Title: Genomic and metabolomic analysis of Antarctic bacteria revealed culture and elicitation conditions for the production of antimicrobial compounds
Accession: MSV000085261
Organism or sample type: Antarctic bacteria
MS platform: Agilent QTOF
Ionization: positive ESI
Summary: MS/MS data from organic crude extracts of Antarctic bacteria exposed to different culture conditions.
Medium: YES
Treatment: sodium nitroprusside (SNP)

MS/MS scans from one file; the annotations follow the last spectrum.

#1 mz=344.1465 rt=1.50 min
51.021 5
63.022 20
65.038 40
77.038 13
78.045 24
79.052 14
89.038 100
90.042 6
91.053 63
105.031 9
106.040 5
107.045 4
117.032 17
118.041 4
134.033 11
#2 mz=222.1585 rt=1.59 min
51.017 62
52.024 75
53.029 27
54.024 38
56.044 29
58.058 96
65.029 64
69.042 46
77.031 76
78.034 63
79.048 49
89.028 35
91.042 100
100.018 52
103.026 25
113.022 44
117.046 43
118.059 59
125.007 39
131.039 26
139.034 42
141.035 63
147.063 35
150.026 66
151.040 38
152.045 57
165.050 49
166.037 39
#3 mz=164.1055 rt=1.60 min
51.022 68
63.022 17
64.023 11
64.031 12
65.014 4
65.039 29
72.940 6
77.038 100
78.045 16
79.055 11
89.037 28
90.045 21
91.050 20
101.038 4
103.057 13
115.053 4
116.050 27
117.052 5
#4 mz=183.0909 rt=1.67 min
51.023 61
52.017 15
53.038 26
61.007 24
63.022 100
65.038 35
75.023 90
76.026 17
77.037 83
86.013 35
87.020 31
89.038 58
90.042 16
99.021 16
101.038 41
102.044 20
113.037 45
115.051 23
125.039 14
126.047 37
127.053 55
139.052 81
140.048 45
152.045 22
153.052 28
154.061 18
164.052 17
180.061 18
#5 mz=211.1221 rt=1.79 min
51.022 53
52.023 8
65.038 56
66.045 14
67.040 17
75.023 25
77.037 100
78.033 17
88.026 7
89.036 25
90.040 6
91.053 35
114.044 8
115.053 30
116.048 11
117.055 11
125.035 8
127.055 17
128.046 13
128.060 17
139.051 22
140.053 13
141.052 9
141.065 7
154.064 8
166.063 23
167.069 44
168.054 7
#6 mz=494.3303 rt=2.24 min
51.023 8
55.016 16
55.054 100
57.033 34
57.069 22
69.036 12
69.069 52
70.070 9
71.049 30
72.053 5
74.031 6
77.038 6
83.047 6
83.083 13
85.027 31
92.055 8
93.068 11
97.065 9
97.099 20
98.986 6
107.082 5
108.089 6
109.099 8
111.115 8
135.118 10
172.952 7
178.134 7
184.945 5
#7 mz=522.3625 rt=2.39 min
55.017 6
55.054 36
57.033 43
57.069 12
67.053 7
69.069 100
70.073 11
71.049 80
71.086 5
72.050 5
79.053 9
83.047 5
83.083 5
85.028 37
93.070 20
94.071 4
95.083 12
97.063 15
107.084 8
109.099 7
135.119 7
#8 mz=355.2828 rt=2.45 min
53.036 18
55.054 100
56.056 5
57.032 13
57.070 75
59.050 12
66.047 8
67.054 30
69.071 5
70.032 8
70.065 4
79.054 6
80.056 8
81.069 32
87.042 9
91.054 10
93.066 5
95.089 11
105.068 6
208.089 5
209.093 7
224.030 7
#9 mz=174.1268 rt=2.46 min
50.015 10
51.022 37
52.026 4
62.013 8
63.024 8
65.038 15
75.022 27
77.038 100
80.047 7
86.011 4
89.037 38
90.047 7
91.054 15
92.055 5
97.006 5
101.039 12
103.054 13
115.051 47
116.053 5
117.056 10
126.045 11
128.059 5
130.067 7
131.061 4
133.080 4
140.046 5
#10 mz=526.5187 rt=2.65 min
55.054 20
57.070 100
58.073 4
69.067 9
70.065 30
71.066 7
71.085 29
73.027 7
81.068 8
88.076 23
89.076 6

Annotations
1 (344.1465): Composition C19H22NO5+; not identified further. (p = 0.99)
2 (222.1585): Unassigned.
3 (164.1055): Likely formula C10H13NO ([M+H]+, ion C10H14NO+). (p = 0.98).
Candidates for C10H13NO [M+H]+, with the chance of each: Methcathinone, CNC(C)C(=O)c1ccccc1 (0.41); other (0.59)
4 (183.0909): Likely formula C12H10N2 ([M+H]+, ion C12H11N2+). (p = 0.97).
Candidates for C12H10N2 [M+H]+, with the chance of each: 5,10-dihydrophenazine, c1ccc2c(c1)Nc1ccccc1N2 (0.07); 9H-carbazol-3-amine, Nc1ccc2[nH]c3ccccc3c2c1 (0.05); other (0.88)
5 (211.1221): Likely formula C14H14N2 ([M+H]+, ion C14H15N2+).
Candidates for C14H14N2 [M+H]+, with the chance of each: N,N-diphenylaziridin-1-amine, c1ccc(N(c2ccccc2)N2CC2)cc1 (0.07); 2-ethenyl-1,1-diphenylhydrazine, C=CNN(c1ccccc1)c1ccccc1 (0.05); other (0.88)
6 (494.3303): Likely formula C24H44O9 ([M+NH4]+, ion C24H48NO9+).
7 (522.3625): Likely formula C26H48O9 ([M+NH4]+, ion C26H52NO9+).
Candidates for C26H48O9 [M+NH4]+, with the chance of each: Rha-C10-C10, CCCCCCCC(CC(=O)O)OC(=O)CC(CCCCCCC)OC1OC(C)C(O)C(O)C1O (0.30); other (0.70)
8 (355.2828): Composition C21H39O4+; not identified further. (p = 1.00)
9 (174.1268): Composition C12H16N+; not identified further. (p = 1.00)
10 (526.5187): Composition C33H68NO3+; not identified further. (p = 0.96)
